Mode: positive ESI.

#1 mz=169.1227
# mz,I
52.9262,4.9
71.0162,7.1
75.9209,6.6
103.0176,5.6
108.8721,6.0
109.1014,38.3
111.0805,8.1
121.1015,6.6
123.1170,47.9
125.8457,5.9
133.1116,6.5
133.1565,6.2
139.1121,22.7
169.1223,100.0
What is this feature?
The ion is C10H17O2+. Observed at 1.8 min.

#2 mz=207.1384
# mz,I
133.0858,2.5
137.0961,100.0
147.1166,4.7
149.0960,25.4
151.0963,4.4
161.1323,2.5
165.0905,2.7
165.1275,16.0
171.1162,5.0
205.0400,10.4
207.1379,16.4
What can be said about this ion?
C13H19O2+; most likely C13H18O2 as [M+H]+. No structure assigned. Observed at 3.7 min.
Candidates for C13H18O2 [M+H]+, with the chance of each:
3,5,5-trimethyl-4-[(E)-3-oxobut-1-enyl]cyclohex-3-en-1-one, CC(=O)C=CC1=C(C)CC(=O)CC1(C)C (0.08)
4-Oxo-b-ionone, CC(=O)C=CC1=C(C)C(=O)CCC1(C)C (0.05)
none of these (0.87)

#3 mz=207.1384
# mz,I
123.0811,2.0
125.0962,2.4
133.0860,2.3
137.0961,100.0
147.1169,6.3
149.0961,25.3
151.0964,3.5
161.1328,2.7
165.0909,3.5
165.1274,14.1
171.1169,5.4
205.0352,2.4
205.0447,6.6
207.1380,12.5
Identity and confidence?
C13H19O2+; most likely C13H18O2 as [M+H]+. No structure assigned. Observed at 3.7 min.
Candidates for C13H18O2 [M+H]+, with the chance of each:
3,5,5-trimethyl-4-[(E)-3-oxobut-1-enyl]cyclohex-3-en-1-one, CC(=O)C=CC1=C(C)CC(=O)CC1(C)C (0.08)
4-Oxo-b-ionone, CC(=O)C=CC1=C(C)C(=O)CCC1(C)C (0.05)
none of these (0.87)

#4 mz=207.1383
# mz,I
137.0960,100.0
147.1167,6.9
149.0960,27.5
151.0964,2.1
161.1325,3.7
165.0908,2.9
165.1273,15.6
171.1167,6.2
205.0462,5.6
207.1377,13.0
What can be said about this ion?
C13H19O2+; most likely C13H18O2 as [M+H]+. No structure assigned. Observed at 3.8 min.
Candidates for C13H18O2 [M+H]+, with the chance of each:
3,5,5-trimethyl-4-[(E)-3-oxobut-1-enyl]cyclohex-3-en-1-one, CC(=O)C=CC1=C(C)CC(=O)CC1(C)C (0.08)
4-Oxo-b-ionone, CC(=O)C=CC1=C(C)C(=O)CCC1(C)C (0.05)
none of these (0.87)

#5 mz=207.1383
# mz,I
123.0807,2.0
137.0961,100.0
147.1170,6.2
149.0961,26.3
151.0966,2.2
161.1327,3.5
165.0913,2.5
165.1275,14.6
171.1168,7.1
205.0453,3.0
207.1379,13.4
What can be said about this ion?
The ion is C13H19O2+. Observed at 3.8 min.

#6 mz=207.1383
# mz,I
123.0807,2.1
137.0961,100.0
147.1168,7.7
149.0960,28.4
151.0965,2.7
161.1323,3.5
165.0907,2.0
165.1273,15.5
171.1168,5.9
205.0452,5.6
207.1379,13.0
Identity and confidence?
The ion is C13H19O2+. Observed at 4.0 min.

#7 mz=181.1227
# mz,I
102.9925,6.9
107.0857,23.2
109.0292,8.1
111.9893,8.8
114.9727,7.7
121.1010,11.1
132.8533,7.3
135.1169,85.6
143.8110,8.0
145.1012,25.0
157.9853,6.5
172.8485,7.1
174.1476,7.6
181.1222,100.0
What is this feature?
The ion is C11H17O2+. Observed at 6.1 min.

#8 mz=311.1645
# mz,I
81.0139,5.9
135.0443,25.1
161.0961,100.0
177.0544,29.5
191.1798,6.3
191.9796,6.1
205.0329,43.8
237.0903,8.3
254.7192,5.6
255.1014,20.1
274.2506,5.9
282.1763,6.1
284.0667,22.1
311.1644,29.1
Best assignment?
C20H23O3+; most likely C20H22O3 as [M+H]+. No structure assigned. Likely class: Linear 1,3-diarylpropanoids. Observed at 21.9 min.
Candidates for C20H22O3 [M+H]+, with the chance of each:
Avobenzone, COc1ccc(C(=O)CC(=O)c2ccc(C(C)(C)C)cc2)cc1 (0.20)
none of these (0.80)

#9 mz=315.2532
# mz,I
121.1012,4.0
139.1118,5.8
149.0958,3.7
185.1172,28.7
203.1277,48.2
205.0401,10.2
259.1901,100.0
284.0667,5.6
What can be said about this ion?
C18H34O4, seen as [M+H]+. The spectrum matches Dibutyl sebacate, CCCCOC(=O)CCCCCCCCC(=O)OCCCC (MSI level 2). Belongs to Lipids and lipid-like molecules > Fatty Acyls. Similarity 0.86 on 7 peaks. Observed at 23.3 min.

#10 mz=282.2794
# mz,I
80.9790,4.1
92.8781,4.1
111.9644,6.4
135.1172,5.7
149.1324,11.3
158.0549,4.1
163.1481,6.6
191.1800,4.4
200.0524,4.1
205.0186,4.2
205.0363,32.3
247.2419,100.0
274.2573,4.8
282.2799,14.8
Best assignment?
The ion is C18H36NO+. Observed at 23.3 min.

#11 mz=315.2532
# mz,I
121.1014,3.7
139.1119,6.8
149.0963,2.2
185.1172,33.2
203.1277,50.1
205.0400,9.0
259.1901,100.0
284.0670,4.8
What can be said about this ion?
Dibutyl sebacate, C18H34O4, [M+H]+, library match (level 2). SMILES CCCCOC(=O)CCCCCCCCC(=O)OCCCC. Compound class: Lipids and lipid-like molecules > Fatty Acyls. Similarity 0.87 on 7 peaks. Observed at 23.3 min.

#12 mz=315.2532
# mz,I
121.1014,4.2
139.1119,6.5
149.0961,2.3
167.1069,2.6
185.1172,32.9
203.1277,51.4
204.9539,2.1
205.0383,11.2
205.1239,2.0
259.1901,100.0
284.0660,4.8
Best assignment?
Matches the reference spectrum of Dibutyl sebacate. Formula C18H34O4, ion [M+H]+, structure CCCCOC(=O)CCCCCCCCC(=O)OCCCC. (Fatty Acyls). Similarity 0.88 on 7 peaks. Observed at 23.3 min.

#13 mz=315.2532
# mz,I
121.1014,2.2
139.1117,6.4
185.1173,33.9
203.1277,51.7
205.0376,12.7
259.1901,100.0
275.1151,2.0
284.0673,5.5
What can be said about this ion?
Putatively Dibutyl sebacate (C18H34O4, [M+H]+): CCCCOC(=O)CCCCCCCCC(=O)OCCCC. Compound class: Lipids and lipid-like molecules / Fatty Acyls. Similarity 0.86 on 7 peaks. Observed at 23.4 min.

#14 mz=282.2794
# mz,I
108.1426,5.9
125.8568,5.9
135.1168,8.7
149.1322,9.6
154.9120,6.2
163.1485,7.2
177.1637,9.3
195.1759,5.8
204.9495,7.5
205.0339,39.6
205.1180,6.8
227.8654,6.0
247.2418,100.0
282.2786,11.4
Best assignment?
The ion is C18H36NO+. Observed at 23.4 min.

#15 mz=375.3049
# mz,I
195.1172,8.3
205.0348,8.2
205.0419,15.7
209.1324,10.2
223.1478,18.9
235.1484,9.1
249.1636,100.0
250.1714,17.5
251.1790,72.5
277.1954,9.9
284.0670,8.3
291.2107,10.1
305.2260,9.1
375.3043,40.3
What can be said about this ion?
The ion is C28H39+. Observed at 28.2 min.

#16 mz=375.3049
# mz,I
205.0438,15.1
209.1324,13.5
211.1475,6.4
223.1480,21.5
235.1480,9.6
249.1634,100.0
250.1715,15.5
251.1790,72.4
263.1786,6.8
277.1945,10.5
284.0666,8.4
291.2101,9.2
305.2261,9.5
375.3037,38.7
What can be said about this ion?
The ion is C28H39+. Observed at 28.3 min.

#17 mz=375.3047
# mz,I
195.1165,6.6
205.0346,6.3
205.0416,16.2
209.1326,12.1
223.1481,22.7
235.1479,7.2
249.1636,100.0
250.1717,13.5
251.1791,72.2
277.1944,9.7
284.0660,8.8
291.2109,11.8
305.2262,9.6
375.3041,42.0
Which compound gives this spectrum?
The ion is C28H39+. Observed at 28.3 min.

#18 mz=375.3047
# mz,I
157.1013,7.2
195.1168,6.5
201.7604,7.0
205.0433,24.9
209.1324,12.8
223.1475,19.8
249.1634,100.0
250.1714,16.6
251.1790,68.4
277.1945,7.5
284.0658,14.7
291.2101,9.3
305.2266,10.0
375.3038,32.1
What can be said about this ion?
The ion is C28H39+. Observed at 28.4 min.

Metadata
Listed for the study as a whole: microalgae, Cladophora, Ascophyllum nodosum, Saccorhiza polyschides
Instrument: LTQ Orbitrap
Preparation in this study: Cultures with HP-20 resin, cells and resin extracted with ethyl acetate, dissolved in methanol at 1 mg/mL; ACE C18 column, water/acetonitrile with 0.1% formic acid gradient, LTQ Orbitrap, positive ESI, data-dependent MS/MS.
Sample metadata: material: microalgal culture extract; strain: CCAP 211-75; extract: ethyl acetate
Data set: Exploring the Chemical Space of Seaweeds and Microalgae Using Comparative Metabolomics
